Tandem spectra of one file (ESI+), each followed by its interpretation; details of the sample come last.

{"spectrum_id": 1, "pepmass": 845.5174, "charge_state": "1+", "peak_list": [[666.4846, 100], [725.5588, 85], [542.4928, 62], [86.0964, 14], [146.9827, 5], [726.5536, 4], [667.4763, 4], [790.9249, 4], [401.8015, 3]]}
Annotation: Unknown.

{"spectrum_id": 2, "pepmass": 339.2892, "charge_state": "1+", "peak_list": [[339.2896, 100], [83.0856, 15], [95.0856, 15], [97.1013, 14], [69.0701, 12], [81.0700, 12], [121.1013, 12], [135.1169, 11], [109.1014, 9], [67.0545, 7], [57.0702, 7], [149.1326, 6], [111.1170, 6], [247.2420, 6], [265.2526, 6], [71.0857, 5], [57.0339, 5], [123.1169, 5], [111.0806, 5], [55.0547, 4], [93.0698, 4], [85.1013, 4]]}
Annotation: Composition C21H39O3+; not identified further.
Peak formulas, by exact mass: 55.0547 = C4H7+; 57.0339 = C3H5O+; 57.0702 = C4H9+; 67.0545 = C5H7+; 69.0701 = C5H9+; 71.0857 = C5H11+; 81.0700 = C6H9+; 83.0856 = C6H11+; 85.1013 = C6H13+; 93.0698 = C7H9+; 95.0856 = C7H11+; 97.1013 = C7H13+; 109.1014 = C8H13+; 111.0806 = C7H11O+; 111.1170 = C8H15+; 121.1013 = C9H13+; 123.1169 = C9H15+; 135.1169 = C10H15+; 149.1326 = C11H17+; 247.2420 = C18H31+; 265.2526 = C18H33O+; 339.2896 = precursor

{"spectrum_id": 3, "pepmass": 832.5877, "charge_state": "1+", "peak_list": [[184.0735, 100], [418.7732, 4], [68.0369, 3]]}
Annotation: Level 3: PC 40:7 | C48H82NO8P | [M+H]+. Sum composition; the individual chains are not resolved.
Peak formulas, by exact mass: 184.0735 = C5H15NO4P+

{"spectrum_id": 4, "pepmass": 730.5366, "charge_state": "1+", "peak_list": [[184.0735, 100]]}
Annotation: Composition C40H77NO8P+; not identified further.
Peak formulas, by exact mass: 184.0735 = C5H15NO4P+

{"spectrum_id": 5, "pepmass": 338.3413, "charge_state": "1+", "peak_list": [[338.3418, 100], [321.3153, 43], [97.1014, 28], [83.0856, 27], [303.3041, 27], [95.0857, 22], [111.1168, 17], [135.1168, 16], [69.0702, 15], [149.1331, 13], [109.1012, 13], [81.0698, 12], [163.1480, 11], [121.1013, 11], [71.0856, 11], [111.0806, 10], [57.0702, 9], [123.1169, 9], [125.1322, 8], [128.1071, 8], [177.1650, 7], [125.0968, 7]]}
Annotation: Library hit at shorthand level: FA 22:1 amide | C22H43NO | [M+H]+. Double-bond position and branching are not determined.
Peak formulas, by exact mass: 57.0702 = C4H9+; 69.0702 = C5H9+; 71.0856 = C5H11+; 81.0698 = C6H9+; 83.0856 = C6H11+; 95.0857 = C7H11+; 97.1014 = C7H13+; 109.1012 = C8H13+; 111.0806 = C7H11O+; 111.1168 = C8H15+; 121.1013 = C9H13+; 123.1169 = C9H15+; 125.0968 = C8H13O+; 125.1322 = C9H17+; 128.1071 = C7H14NO+; 135.1168 = C10H15+; 149.1331 = C11H17+; 163.1480 = C12H19+; 177.1650 = C13H21+; 303.3041 = C22H39+; 321.3153 = C22H41O+; 338.3418 = precursor

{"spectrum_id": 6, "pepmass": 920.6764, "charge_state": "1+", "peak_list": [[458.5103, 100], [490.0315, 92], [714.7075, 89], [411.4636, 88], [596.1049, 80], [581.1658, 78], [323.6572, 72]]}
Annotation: No annotation.

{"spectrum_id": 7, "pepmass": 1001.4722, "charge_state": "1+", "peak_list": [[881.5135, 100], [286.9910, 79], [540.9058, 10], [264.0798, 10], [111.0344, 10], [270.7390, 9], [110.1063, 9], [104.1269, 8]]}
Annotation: Unknown.

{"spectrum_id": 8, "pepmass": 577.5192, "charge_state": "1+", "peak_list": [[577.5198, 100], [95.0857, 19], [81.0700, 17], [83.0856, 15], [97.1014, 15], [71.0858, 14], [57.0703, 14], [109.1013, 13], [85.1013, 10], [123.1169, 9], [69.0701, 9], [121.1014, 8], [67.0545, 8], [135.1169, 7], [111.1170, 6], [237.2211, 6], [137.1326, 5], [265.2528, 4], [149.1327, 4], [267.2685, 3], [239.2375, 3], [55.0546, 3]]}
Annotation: Composition C37H69O4+; not identified further.
Peak formulas, by exact mass: 55.0546 = C4H7+; 57.0703 = C4H9+; 67.0545 = C5H7+; 69.0701 = C5H9+; 71.0858 = C5H11+; 81.0700 = C6H9+; 83.0856 = C6H11+; 85.1013 = C6H13+; 95.0857 = C7H11+; 97.1014 = C7H13+; 109.1013 = C8H13+; 111.1170 = C8H15+; 121.1014 = C9H13+; 123.1169 = C9H15+; 135.1169 = C10H15+; 137.1326 = C10H17+; 149.1327 = C11H17+; 237.2211 = C16H29O+; 239.2375 = C16H31O+; 265.2528 = C18H33O+; 267.2685 = C18H35O+; 577.5198 = precursor

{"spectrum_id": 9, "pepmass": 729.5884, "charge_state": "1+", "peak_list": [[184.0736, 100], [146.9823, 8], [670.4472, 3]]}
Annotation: [M+H]+ of SM 36:2;O2, C41H81N2O6P.
Peak formulas, by exact mass: 184.0736 = C5H15NO4P+

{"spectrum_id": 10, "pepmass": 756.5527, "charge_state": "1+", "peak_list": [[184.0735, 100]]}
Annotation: Ion C42H79NO8P+, likely [M+H]+ of C42H78NO8P; structure open. Likely class: Glycerophospholipids.
Peak formulas, by exact mass: 184.0735 = C5H15NO4P+

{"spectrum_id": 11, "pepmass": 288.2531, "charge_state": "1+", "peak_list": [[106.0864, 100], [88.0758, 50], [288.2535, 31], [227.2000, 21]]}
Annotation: [M+H]+ of C16H33NO3: Lauryl diethanolamide, CCCCCCCCCCCC(=O)N(CCO)CCO, or an isomer much like it. Likely class: Fatty Acyls.
Candidates for C16H33NO3 [M+H]+, with the chance of each: Lauryl diethanolamide, CCCCCCCCCCCC(=O)N(CCO)CCO (0.16); other (0.84)
Peak formulas, by exact mass: 88.0758 = C4H10NO+; 106.0864 = C4H12NO2+; 227.2000 = C14H27O2+; 288.2535 = precursor

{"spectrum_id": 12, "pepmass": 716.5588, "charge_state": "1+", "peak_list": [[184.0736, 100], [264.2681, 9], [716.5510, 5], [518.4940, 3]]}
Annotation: Lipid: PC O-32:2 (C40H78NO7P, [M+H]+). Sum composition; the individual chains are not resolved.
Peak formulas, by exact mass: 184.0736 = C5H15NO4P+; 264.2681 = C18H34N+

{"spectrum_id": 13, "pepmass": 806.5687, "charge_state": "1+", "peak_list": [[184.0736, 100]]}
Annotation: Level 3: PC 38:6 | C46H80NO8P | [M+H]+.
Peak formulas, by exact mass: 184.0736 = C5H15NO4P+

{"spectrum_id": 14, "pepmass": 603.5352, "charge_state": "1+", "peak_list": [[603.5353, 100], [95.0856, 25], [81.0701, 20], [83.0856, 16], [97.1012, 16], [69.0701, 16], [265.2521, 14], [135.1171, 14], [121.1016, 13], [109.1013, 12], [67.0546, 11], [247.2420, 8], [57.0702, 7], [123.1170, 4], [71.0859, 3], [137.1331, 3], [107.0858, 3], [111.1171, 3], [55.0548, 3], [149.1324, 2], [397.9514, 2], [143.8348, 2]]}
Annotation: Composition C39H71O4+; not identified further. Likely class: Glycerolipids.
Peak formulas, by exact mass: 55.0548 = C4H7+; 57.0702 = C4H9+; 67.0546 = C5H7+; 69.0701 = C5H9+; 71.0859 = C5H11+; 81.0701 = C6H9+; 83.0856 = C6H11+; 95.0856 = C7H11+; 97.1012 = C7H13+; 107.0858 = C8H11+; 109.1013 = C8H13+; 111.1171 = C8H15+; 121.1016 = C9H13+; 123.1170 = C9H15+; 135.1171 = C10H15+; 137.1331 = C10H17+; 149.1324 = C11H17+; 247.2420 = C18H31+; 265.2521 = C18H33O+; 603.5353 = precursor

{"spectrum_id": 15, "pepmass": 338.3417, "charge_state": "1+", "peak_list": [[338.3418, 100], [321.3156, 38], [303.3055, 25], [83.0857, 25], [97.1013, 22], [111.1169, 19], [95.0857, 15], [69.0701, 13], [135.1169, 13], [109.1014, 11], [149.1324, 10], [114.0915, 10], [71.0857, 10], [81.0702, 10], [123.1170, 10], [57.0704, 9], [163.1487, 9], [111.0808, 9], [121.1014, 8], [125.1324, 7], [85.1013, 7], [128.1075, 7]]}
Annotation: C22H43NO, seen as [M+H]+: FA 22:1 amide. The chain is known only by its carbons and double bonds.
Peak formulas, by exact mass: 57.0704 = C4H9+; 69.0701 = C5H9+; 71.0857 = C5H11+; 81.0702 = C6H9+; 83.0857 = C6H11+; 85.1013 = C6H13+; 95.0857 = C7H11+; 97.1013 = C7H13+; 109.1014 = C8H13+; 111.0808 = C7H11O+; 111.1169 = C8H15+; 114.0915 = C6H12NO+; 121.1014 = C9H13+; 123.1170 = C9H15+; 125.1324 = C9H17+; 128.1075 = C7H14NO+; 135.1169 = C10H15+; 149.1324 = C11H17+; 163.1487 = C12H19+; 303.3055 = C22H39+; 321.3156 = C22H41O+; 338.3418 = precursor

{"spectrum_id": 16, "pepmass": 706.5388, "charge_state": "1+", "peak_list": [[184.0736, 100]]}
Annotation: Ion C38H77NO8P+, likely [M+H]+ of C38H76NO8P; structure open. Likely class: Glycerophospholipids.
Peak formulas, by exact mass: 184.0736 = C5H15NO4P+

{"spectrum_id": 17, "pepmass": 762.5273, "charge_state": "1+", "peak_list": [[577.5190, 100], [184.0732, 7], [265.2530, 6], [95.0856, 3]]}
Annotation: PS 34:1, C40H76NO10P, [M+H]+; phosphatidylserine by its class-specific fragments.
Peak formulas, by exact mass: 265.2530 = C18H33O+; 577.5190 = C37H69O4+

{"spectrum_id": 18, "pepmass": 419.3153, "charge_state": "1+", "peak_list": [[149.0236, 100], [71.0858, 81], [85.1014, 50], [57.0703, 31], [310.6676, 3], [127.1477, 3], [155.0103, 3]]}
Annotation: The ion is best explained as C26H43O4+.
Peak formulas, by exact mass: 57.0703 = C4H9+; 71.0858 = C5H11+; 85.1014 = C6H13+; 149.0236 = C8H5O3+

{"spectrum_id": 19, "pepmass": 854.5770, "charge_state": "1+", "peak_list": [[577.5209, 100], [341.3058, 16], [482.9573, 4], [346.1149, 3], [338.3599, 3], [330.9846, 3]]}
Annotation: Fragments are those of a phosphatidylinositol. Mass fits PI 34:1, C43H81O13P, as [M+NH4]+.
Peak formulas, by exact mass: 341.3058 = C21H41O3+; 577.5209 = C37H69O4+

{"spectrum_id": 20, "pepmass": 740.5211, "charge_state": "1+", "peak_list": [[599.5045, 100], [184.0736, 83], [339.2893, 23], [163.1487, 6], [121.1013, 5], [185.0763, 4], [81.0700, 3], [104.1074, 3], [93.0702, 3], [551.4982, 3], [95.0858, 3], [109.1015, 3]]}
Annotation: Composition C41H75NO8P+; not identified further. Likely class: Glycerophospholipids.
Peak formulas, by exact mass: 121.1013 = C9H13+; 163.1487 = C12H19+; 184.0736 = C5H15NO4P+; 339.2893 = C21H39O3+; 599.5045 = C39H67O4+

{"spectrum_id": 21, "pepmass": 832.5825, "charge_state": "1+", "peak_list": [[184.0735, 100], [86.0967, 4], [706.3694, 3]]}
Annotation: PC 40:7, C48H82NO8P, [M+H]+; phosphatidylcholine by its class-specific fragments.
Peak formulas, by exact mass: 184.0735 = C5H15NO4P+

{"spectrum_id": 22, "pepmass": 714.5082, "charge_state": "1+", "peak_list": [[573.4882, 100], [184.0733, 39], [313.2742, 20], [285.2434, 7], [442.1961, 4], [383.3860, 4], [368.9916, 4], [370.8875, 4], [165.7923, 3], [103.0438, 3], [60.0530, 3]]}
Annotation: Composition C39H73NO8P+; not identified further.
Peak formulas, by exact mass: 184.0733 = C5H15NO4P+; 285.2434 = C17H33O3+; 313.2742 = C19H37O3+; 573.4882 = C37H65O4+

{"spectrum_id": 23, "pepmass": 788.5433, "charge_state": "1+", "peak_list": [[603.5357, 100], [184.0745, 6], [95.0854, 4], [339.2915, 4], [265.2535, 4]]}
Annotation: phosphatidylserine; PS 36:2; C42H78NO10P; [M+H]+. Only the total of carbons and double bonds is known.
Peak formulas, by exact mass: 95.0854 = C7H11+; 603.5357 = C39H71O4+

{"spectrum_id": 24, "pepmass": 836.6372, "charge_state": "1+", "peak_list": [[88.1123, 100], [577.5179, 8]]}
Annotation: Unassigned.

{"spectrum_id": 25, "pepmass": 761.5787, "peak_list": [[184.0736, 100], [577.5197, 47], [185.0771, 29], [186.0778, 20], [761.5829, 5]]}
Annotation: Unknown.

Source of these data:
Source: Homo sapiens
Mass spectrometer: Thermo Q Exactive Orbitrap
Preparation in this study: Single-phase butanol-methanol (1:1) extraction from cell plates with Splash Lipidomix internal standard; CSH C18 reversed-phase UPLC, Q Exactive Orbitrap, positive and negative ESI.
Extract: butanol-methanol (1:1)
Method: positive polarity, reversed-phase C18
Strain: LNCaP AI
Material: LNCaP AI cells
This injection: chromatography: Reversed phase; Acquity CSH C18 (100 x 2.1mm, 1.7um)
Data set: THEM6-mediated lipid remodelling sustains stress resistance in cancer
